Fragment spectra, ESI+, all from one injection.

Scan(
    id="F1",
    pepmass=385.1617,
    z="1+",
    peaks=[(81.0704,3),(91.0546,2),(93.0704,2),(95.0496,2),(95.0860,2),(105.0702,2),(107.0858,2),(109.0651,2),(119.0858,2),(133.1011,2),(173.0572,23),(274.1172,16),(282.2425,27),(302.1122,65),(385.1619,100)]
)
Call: C20H26NaO6+; most likely C20H26O6 as [M+Na]+. No structure assigned. It comes off at 7.0 min.
Candidates for C20H26O6 [M+Na]+, with the chance of each: Enmein, C=C1C(=O)C23CC1CCC2C12COC(O)C1C(C)(C)C(O)CC2OC3=O 0.06; Secoisolariciresinol, COc1cc(CC(CO)C(CO)Cc2ccc(O)c(OC)c2)ccc1O 0.04; other 0.90

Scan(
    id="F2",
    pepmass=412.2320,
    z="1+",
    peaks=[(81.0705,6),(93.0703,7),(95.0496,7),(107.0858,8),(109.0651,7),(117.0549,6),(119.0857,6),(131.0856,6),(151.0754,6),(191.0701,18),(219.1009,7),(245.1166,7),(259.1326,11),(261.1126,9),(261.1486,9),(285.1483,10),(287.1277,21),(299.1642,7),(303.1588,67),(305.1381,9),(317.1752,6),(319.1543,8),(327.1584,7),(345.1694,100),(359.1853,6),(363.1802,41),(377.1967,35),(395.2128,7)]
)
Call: C21H34NO7+; most likely C21H30O7 as [M+NH4]+. No structure assigned. It comes off at 7.0 min.

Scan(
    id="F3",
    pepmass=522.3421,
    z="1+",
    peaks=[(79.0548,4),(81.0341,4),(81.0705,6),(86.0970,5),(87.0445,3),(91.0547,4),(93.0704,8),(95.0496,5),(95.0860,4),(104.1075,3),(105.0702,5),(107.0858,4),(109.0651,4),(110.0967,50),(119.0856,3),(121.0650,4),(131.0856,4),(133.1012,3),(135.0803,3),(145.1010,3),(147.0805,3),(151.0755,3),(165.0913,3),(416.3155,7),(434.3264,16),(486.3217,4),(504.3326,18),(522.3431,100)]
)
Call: The ion is C29H48NO7+. It comes off at 7.0 min.

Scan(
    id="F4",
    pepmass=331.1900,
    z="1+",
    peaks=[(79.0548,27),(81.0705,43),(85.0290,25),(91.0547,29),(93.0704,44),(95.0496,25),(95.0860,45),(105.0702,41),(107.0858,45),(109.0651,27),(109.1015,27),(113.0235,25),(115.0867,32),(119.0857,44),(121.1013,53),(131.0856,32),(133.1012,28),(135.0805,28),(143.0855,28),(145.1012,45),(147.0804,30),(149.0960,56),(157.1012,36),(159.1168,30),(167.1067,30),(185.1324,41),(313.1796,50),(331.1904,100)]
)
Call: The ion is C20H27O4+. It comes off at 7.0 min.

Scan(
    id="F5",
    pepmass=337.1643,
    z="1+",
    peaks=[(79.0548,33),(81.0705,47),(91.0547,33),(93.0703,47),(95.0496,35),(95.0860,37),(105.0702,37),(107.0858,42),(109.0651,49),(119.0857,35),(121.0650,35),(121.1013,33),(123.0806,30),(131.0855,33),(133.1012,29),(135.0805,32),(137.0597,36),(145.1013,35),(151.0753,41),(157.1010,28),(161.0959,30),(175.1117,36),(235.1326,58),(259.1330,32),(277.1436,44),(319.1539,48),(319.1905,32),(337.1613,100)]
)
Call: Unassigned. It comes off at 7.0 min.

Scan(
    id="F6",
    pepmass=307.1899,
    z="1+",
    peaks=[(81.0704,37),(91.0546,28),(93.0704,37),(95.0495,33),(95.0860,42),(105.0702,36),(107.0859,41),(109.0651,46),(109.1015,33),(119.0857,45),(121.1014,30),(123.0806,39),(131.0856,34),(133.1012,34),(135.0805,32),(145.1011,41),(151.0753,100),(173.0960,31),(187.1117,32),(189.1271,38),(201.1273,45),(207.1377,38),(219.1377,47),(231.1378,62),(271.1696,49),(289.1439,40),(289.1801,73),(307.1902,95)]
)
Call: Fragment formulas: 289.1801 C18H25O3+, 271.1696 C18H23O2+, 231.1378 C15H19O2+, 219.1377 C14H19O2+, 151.0753 C9H11O2+, 109.0651 C7H9O+. The ion is C18H27O4+. It comes off at 7.1 min.
Candidates for C18H26O4 [M+H]+, with the chance of each: CC(C=CC1(O)C(C)=C(C(C)C)C(=O)CC1(C)C)=CC(=O)O 0.06; CC12CCC(O)C(C)(CO)C1CCc1cc(CO)c(O)cc12 0.06; other 0.88

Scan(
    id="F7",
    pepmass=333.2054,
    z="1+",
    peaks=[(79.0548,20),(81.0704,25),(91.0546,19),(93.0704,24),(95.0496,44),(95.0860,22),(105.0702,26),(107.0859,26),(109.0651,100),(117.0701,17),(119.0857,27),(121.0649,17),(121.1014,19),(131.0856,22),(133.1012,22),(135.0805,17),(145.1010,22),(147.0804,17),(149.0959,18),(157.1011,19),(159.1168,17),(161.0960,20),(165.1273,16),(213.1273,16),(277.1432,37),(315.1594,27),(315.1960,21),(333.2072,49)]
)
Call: The ion is C20H29O4+. It comes off at 7.0 min.

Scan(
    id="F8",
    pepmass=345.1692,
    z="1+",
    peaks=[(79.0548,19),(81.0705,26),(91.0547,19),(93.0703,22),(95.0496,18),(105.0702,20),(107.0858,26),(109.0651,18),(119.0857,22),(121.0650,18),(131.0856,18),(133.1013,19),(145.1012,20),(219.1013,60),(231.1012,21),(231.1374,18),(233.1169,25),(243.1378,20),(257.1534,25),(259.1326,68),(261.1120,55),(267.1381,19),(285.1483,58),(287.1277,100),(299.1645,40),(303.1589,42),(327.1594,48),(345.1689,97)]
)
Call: Main product ions: 287.1277 C17H19O4+, 259.1326 C16H19O3+. The ion is C20H25O5+. It comes off at 7.0 min.

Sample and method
Source given for the study: environmental samples
Instrument: Q Exactive
Sample metadata: method: IODA acquisition, positive mode; material: seawater dissolved organic matter
Title: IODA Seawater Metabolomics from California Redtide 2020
